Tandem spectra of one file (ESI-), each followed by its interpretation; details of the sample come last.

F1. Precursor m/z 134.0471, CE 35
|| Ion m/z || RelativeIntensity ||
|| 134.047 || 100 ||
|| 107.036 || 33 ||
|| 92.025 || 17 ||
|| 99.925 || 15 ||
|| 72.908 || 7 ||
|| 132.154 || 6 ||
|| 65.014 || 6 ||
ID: Ion formula C5H4N5-; adduct and structure open. Possibly formed in the source. Estimated probability 1.00. RT 2.8 min.
Fragment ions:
- 134.047: C5H4N5- (precursor)
- 107.036: C4H3N4-
- 92.025: C4H2N3-
- 65.014: C3HN2-

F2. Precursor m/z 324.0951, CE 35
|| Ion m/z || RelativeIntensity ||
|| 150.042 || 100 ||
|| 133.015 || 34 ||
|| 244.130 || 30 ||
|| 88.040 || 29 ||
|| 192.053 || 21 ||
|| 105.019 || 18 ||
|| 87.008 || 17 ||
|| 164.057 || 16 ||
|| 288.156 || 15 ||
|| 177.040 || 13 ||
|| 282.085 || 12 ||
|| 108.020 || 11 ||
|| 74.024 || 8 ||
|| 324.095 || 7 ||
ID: Ion C12H14N5O6-, likely [M-H]- of C12H15N5O6; structure open. Class: Purine nucleosides. Estimated probability 0.98. RT 2.8 min.
Fragment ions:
- 324.095: C12H14N5O6- (precursor)
- 192.053: C7H6N5O2-
- 177.040: C6H9O6-
- 164.057: C6H6N5O-
- 150.042: C5H4N5O-
- 108.020: C4H2N3O-
- 105.019: C3H5O4-
- 88.040: C3H6NO2-
- 87.008: C3H3O3-
- 74.024: C2H4NO2-

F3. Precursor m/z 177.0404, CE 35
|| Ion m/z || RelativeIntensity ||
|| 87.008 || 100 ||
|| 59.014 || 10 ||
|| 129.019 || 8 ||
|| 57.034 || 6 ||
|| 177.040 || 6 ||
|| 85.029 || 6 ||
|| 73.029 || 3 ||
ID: Putatively 2-keto-3-deoxy-d-gluconic acid (C6H10O6, [M-H]-): O=C(O)C(=O)CC(O)C(O)CO. RT 2.8 min.
Fragment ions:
- 177.040: C6H9O6- (precursor)
- 129.019: C5H5O4-
- 87.008: C3H3O3-
- 85.029: C4H5O2-
- 73.029: C3H5O2-
- 59.014: C2H3O2- acetate or sugar cross-ring ion
- 57.034: C3H5O-

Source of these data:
Organism: Vibrio cholerae
Instrument: Thermo Fusion Orbitrap
This injection: method: hilic neg; strain: N16961 background; material: bacterial cells; factor: mutanat; sample source: Bacterial origin
Project: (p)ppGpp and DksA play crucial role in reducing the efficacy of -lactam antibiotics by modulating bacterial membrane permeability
